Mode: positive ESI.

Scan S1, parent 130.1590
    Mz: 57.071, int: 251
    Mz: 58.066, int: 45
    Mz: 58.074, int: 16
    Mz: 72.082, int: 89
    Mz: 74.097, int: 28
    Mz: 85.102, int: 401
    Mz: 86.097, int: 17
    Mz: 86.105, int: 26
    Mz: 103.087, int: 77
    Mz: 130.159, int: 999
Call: The ion is C8H20N+. RT = 1111 s.
Fragment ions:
  130.159: C8H20N+ precursor
  86.097: C5H12N+ loss of C3H8
  85.102: C6H13+ loss of C2H7N
  74.097: C4H12N+ loss of C4H8
  72.082: C4H10N+ loss of C4H10
  58.066: C3H8N+ loss of C5H12
  57.071: C4H9+ loss of C4H11N

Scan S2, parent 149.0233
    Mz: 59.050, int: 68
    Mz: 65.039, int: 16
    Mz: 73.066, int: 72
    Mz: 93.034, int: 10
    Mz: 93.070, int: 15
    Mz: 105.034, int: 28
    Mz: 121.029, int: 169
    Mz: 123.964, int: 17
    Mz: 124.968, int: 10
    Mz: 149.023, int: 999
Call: The ion is C8H5O3+. RT = 1118 s.
Fragment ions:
  149.023: C8H5O3+ precursor
  121.029: C7H5O2+ loss of CO
  105.034: C7H5O+ loss of CO2
  93.034: C6H5O+ loss of C2O2
  65.039: C5H5+ loss of C3O3

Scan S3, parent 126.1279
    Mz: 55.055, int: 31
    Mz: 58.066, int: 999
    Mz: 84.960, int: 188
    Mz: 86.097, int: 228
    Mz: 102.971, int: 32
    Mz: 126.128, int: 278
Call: The ion is C8H16N+. Possibly formed in the source. RT = 1113 s.
Fragment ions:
  126.128: C8H16N+ precursor
  86.097: C5H12N+ loss of C3H4
  58.066: C3H8N+ loss of C5H8

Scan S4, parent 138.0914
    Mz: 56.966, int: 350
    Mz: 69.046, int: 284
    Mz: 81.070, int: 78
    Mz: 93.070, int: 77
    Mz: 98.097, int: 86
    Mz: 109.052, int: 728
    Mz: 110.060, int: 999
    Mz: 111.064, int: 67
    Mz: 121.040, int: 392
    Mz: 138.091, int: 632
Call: C8H12NO+; most likely C8H11NO as [M+H]+. No structure assigned. RT = 1118 s.
Possible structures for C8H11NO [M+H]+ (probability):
  4-(ethylamino)phenol, CCNc1ccc(O)cc1: 15%
  none of these: 85%
Fragment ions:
  138.091: C8H12NO+ precursor
  110.060: C6H8NO+ loss of C2H4
  109.052: C6H7NO+•
  93.070: C7H9+ loss of CH3NO
  81.070: C6H9+ loss of C2H3NO

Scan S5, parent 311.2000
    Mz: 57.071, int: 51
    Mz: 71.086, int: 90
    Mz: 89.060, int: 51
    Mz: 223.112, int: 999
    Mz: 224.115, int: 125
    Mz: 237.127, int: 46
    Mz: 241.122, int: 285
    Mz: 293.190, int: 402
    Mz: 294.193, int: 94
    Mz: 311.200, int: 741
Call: [M+H]+ of C21H26O2: Cannabinol, CCCCCc1cc(O)c2c(c1)OC(C)(C)c1ccc(C)cc1-2, or an isomer much like it. RT = 1114 s.
Possible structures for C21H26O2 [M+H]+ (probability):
  Cannabinol, CCCCCc1cc(O)c2c(c1)OC(C)(C)c1ccc(C)cc1-2: 36%
  Cannabinodiol, C=C(C)c1ccc(C)cc1-c1c(O)cc(CCCCC)cc1O: 5%
  6,6,10-trimethyl-3-pentylbenzo[c]chromen-1-ol, CCCCCc1cc(O)c2c(c1)OC(C)(C)c1cccc(C)c1-2: 4%
  none of these: 55%
Fragment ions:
  311.200: C21H27O2+ precursor
  293.190: C21H25O+ loss of H2O
  241.122: C16H17O2+ loss of C5H10
  237.127: C17H17O+ loss of C4H10O
  223.112: C16H15O+ loss of C5H12O
  71.086: C5H11+
  57.071: C4H9+

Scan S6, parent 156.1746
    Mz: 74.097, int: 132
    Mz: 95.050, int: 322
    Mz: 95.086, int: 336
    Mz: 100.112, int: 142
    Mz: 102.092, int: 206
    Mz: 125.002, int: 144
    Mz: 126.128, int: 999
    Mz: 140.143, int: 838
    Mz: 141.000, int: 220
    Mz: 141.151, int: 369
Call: The ion is C10H22N+. RT = 1114 s.
Fragment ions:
  140.143: C9H18N+ loss of CH4
  126.128: C8H16N+ loss of C2H6
  100.112: C6H14N+ loss of C4H8
  74.097: C4H12N+ loss of C6H10

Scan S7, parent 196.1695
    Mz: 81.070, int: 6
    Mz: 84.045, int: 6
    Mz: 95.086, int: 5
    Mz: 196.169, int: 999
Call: The ion is C12H22NO+. RT = 1114 s.
Fragment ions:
  196.169: C12H22NO+ precursor
  95.086: C7H11+ loss of C5H11NO
  84.045: C4H6NO+ loss of C8H16
  81.070: C6H9+ loss of C6H13NO

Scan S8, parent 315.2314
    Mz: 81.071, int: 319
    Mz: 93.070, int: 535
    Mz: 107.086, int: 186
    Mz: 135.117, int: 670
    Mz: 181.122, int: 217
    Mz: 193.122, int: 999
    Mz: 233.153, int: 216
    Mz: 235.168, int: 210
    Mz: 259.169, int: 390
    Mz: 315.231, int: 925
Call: C21H31O2+; most likely C21H30O2 as [M+H]+. No structure assigned. RT = 1114 s.
Possible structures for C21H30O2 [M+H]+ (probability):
  delta9-Tetrahydrocannabinol, CCCCCc1cc(O)c2c(c1)OC(C)(C)C1CCC(C)=CC21: 21%
  Cannabidiol, C=C(C)C1CCC(C)=CC1c1c(O)cc(CCCCC)cc1O: 19%
  Isotetrahydrocannabinol, C=C(C)C1CCC2(C)CC1c1c(O)cc(CCCCC)cc1O2: 4%
  C=C(C)C1CCC=C(C)C1c1c(O)cc(CCCCC)cc1O: 4%
  CC=CC1CCC(C)=CC1c1c(O)cc(CCCCC)cc1O: 4%
  none of these: 48%
Fragment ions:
  315.231: C21H31O2+ precursor
  259.169: C17H23O2+ loss of C4H8
  235.168: C15H23O2+ loss of C6H8
  233.153: C15H21O2+ loss of C6H10
  193.122: C12H17O2+ loss of C9H14
  181.122: C11H17O2+ loss of C10H14
  135.117: C10H15+ loss of C11H16O2
  107.086: C8H11+
  93.070: C7H9+
  81.071: C6H9+

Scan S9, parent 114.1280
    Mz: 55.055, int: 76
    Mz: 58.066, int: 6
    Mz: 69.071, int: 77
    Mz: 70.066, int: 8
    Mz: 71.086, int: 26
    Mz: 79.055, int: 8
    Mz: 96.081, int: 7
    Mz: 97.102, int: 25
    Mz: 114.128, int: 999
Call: C7H16N+; most likely C7H15N as [M+H]+. No structure assigned. RT = 1114 s.
Possible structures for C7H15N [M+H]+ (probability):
  Azocane, C1CCCNCCC1: 10%
  2,6-Dimethylpiperidine, CC1CCCC(C)N1: 4%
  hept-6-en-1-amine, C=CCCCCCN: 3%
  N-ethenyl-3-methylbutan-1-amine, C=CNCCC(C)C: 3%
  none of these: 80%
Fragment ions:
  114.128: C7H16N+ precursor
  97.102: C7H13+ loss of NH3
  71.086: C5H11+ loss of C2H5N
  70.066: C4H8N+ loss of C3H8
  69.071: C5H9+ loss of C2H7N
  58.066: C3H8N+ loss of C4H8
  55.055: C4H7+ loss of C3H9N

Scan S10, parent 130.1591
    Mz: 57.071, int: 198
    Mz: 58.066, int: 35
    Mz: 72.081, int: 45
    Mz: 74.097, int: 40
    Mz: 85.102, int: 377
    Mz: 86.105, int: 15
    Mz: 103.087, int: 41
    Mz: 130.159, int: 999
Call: The ion is C8H20N+. Class: Organonitrogen compounds. RT = 1118 s.
Fragment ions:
  130.159: C8H20N+ precursor
  85.102: C6H13+ loss of C2H7N
  74.097: C4H12N+ loss of C4H8
  72.081: C4H10N+ loss of C4H10
  58.066: C3H8N+ loss of C5H12
  57.071: C4H9+ loss of C4H11N

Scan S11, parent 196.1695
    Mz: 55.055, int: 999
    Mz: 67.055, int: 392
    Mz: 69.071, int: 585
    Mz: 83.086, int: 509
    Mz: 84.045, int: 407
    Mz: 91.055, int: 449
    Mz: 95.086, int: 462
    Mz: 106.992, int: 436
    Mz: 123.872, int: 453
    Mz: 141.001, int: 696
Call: The ion is C12H22NO+. RT = 1113 s.
Fragment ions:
  95.086: C7H11+ loss of C5H11NO
  91.055: C7H7+ loss of C5H15NO
  84.045: C4H6NO+ loss of C8H16
  83.086: C6H11+ loss of C6H11NO
  69.071: C5H9+ loss of C7H13NO
  67.055: C5H7+ loss of C7H15NO
  55.055: C4H7+ loss of C8H15NO

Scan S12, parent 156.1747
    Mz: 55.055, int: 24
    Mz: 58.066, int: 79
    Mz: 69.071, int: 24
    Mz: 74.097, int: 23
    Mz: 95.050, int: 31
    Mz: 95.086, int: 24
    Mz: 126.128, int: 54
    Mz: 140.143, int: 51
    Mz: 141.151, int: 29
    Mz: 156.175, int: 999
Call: The ion is C10H22N+. RT = 1117 s.
Possible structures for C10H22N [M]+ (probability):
  1,1,4,4-tetramethylazepan-1-ium, CC1(C)CCC[N+](C)(C)CC1: 10%
  1,1,2,2,3,3-hexamethylpyrrolidin-1-ium, CC1(C)CC[N+](C)(C)C1(C)C: 4%
  none of these: 86%
Fragment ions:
  156.175: C10H22N+ precursor
  140.143: C9H18N+ loss of CH4
  126.128: C8H16N+ loss of C2H6
  74.097: C4H12N+ loss of C6H10
  69.071: C5H9+ loss of C5H13N
  58.066: C3H8N+ loss of C7H14
  55.055: C4H7+ loss of C6H15N

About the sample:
Study organism: Water
Method: in-house method, reversed-phase LC-HRMS
Material: drinking water passive sampler extract
MassIVE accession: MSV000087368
